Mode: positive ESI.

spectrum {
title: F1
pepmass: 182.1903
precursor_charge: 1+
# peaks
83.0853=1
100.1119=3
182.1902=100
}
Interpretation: Composition C12H24N+; not identified further. Confidence 1.00. Retention 4.9 min.
Peaks: 83.0853 C6H11+ loss of C6H13N; 100.1119 C6H14N+ loss of C6H10; 182.1902 C12H24N+ (precursor)

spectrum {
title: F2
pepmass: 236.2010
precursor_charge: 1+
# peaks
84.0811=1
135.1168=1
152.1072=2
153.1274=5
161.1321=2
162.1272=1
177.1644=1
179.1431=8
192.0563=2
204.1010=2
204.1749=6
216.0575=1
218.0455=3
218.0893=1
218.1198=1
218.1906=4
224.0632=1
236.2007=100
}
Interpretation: Composition C15H26NO+; not identified further. Confidence 0.95. Retention 5.6 min.
Peaks: 84.0811 C5H10N+ loss of C10H16O; 135.1168 C10H15+ loss of C5H11NO; 152.1072 C9H14NO+ loss of C6H12; 153.1274 C10H17O+ loss of C5H9N; 161.1321 C12H17+ loss of C3H9NO; 162.1272 C11H16N+ loss of C4H10O; 179.1431 C12H19O+ loss of C3H7N; 204.1749 C14H22N+ loss of CH4O; 218.1906 C15H24N+ loss of H2O; 236.2007 C15H26NO+ (precursor)

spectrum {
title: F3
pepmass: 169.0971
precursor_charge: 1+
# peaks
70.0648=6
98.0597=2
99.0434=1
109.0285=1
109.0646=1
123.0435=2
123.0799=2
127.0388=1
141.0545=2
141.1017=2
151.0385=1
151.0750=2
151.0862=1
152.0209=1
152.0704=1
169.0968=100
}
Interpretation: Ion C8H13N2O2+, likely [M+H]+ of C8H12N2O2; structure open. Confidence 0.91. Retention 1.4 min.
Ranked candidates: Cyclo(-Ala-Pro), CC1N=C(O)C2CCCN2C1=O as [M+H]+, p=0.43; Alanyl-proline, CC(N)C(=O)N1CCCC1C(=O)O as [M+H-H2O]+, p=0.04; 3-cyclopropyl-6-methylpiperazine-2,5-dione, CC1NC(=O)C(C2CC2)NC1=O as [M+H]+, p=0.03; something else, p=0.50
Peaks: 70.0648 C4H8N+ loss of C4H5NO2; 98.0597 C5H8NO+ loss of C3H5NO; 99.0434 C5H7O2+ loss of C3H6N2; 109.0285 C6H5O2+ loss of C2H8N2; 109.0646 C7H9O+ loss of CH4N2O; 123.0435 C7H7O2+ loss of CH6N2; 141.1017 C7H13N2O+ loss of CO; 151.0862 C8H11N2O+ loss of H2O; 152.0704 C8H10NO2+ loss of NH3; 169.0968 C8H13N2O2+ (precursor)

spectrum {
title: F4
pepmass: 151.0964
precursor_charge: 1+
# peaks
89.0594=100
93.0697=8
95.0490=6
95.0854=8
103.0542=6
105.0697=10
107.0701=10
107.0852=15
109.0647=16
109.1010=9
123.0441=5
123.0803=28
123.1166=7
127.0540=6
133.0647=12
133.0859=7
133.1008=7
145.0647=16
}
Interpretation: Composition C6H15O4+; not identified further. May be an in-source fragment. Confidence 0.99. Retention 4.8 min.
Peaks: 89.0594 C4H9O2+ loss of C2H6O2; 107.0701 C4H11O3+ loss of C2H4O; 133.0859 C6H13O3+ loss of H2O

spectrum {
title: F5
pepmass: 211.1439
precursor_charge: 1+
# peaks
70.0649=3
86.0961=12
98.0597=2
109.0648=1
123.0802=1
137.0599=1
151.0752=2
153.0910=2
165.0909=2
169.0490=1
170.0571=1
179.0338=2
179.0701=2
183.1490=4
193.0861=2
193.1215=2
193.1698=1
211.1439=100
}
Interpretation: Composition C11H19N2O2+; not identified further. Class: Carboxylic acids and derivatives. Confidence 1.00. Retention 3.7 min.
Ranked candidates for C11H18N2O2 [M+H]+: Cyclo(proline-leucine), CC(C)CC1NC(=O)C2CCCN2C1=O, p=0.19; something else, p=0.81
Peaks: 70.0649 C4H8N+ loss of C7H11NO2; 86.0961 C5H12N+ loss of C6H7NO2; 98.0597 C5H8NO+ loss of C6H11NO; 109.0648 C7H9O+ loss of C4H10N2O; 123.0802 C8H11O+ loss of C3H8N2O; 137.0599 C8H9O2+ loss of C3H10N2; 151.0752 C9H11O2+ loss of C2H8N2; 153.0910 C9H13O2+ loss of C2H6N2; 165.0909 C10H13O2+ loss of CH6N2; 183.1490 C10H19N2O+ loss of CO; 211.1439 C11H19N2O2+ (precursor)

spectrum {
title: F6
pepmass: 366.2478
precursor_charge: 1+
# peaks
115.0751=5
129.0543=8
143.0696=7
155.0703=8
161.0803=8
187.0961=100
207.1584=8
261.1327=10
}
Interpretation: Ion C17H36NO7+, likely [M+NH4]+ of C17H32O7; structure open. Confidence 0.97. Retention 8.2 min.
Ranked candidates for C17H32O7 [M+NH4]+: CCCCOCCOCCOCCOC(=O)CCCCC(=O)OC (in silico), p=0.15; something else, p=0.85
Peaks: 115.0751 C6H11O2+; 129.0543 C6H9O3+; 143.0696 C7H11O3+; 155.0703 C8H11O3+; 161.0803 C7H13O4+; 187.0961 C9H15O4+ loss of C8H21NO3; 207.1584 C10H23O4+ loss of C7H13NO3

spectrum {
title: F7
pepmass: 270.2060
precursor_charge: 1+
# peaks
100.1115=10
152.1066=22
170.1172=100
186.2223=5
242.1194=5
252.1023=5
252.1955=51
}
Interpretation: Ion C15H28NO3+, likely [M+H]+ of C15H27NO3; structure open. Confidence 0.94. Retention 6.6 min.
Peaks: 100.1115 C6H14N+ loss of C9H14O3; 152.1066 C9H14NO+ loss of C6H14O2; 170.1172 C9H16NO2+ loss of C6H12O; 252.1955 C15H26NO2+ loss of H2O

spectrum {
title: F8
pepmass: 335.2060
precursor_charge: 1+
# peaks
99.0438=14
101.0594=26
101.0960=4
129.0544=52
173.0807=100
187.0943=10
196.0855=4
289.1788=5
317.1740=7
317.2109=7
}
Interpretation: Ion C16H31O7+, likely [M+H]+ of C16H30O7; structure open. Confidence 0.94. Retention 7.7 min.
Ranked candidates for C16H30O7 [M+H]+: CCCCOCCOCCOCCOC(=O)CCCC(=O)OC (in silico), p=0.15; something else, p=0.85
Peaks: 99.0438 C5H7O2+; 101.0594 C5H9O2+; 101.0960 C6H13O+; 129.0544 C6H9O3+; 173.0807 C8H13O4+ loss of C8H18O3

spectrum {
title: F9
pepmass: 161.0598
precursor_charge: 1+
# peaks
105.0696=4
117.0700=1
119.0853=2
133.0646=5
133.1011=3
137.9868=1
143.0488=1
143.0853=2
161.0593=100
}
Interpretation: Composition C10H9O2+; not identified further. Confidence 1.00. Retention 4.8 min.
Peaks: 105.0696 C8H9+ loss of C2O2; 117.0700 C9H9+ loss of CO2; 133.0646 C9H9O+ loss of CO; 143.0488 C10H7O+ loss of H2O; 161.0593 C10H9O2+ (precursor)

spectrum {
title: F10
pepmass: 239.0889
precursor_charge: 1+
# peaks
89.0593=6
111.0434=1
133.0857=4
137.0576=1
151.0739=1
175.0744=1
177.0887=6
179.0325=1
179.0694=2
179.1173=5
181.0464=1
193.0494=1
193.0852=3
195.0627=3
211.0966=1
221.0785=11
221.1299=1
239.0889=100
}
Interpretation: Ion C10H16NaO5+, likely [M+Na]+ of C10H16O5; structure open. Confidence 0.98. Retention 2.3 min.
Peaks: 89.0593 C4H9O2+ loss of C6H7NaO3; 111.0434 C6H7O2+ loss of C4H9NaO3; 133.0857 C6H13O3+ loss of C4H3NaO2; 137.0576 C6H10NaO2+ loss of C4H6O3; 177.0887 C9H14NaO2+ loss of CH2O3; 179.0694 C10H11O3+ loss of H5NaO2; 181.0464 C7H10NaO4+ loss of C3H6O; 195.0627 C8H12NaO4+ loss of C2H4O; 221.0785 C10H14NaO4+ loss of H2O; 239.0889 C10H16NaO5+ (precursor)

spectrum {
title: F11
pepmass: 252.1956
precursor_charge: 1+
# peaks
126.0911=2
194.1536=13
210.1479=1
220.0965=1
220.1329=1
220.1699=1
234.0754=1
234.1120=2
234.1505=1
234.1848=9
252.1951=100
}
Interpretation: Composition C15H26NO2+; not identified further. Confidence 1.00. Retention 3.7 min.
Peaks: 126.0911 C7H12NO+ loss of C8H14O; 194.1536 C12H20NO+ loss of C3H6O; 210.1479 C12H20NO2+ loss of C3H6; 220.1699 C14H22NO+ loss of CH4O; 234.1848 C15H24NO+ loss of H2O; 252.1951 C15H26NO2+ (precursor)

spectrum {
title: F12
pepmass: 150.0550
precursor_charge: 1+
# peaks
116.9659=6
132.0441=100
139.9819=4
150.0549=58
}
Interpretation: Composition C8H8NO2+; not identified further. Confidence 0.99. Retention 1.5 min.
Peaks: 132.0441 C8H6NO+ loss of H2O; 150.0549 C8H8NO2+ (precursor)

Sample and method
Source given for the study: environmental samples
Instrument: LTQ Orbitrap Elite
Study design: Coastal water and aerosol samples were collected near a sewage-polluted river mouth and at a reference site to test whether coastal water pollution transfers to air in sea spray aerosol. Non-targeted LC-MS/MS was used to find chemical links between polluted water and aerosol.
Sample: material: sea spray aerosol on filter
Study: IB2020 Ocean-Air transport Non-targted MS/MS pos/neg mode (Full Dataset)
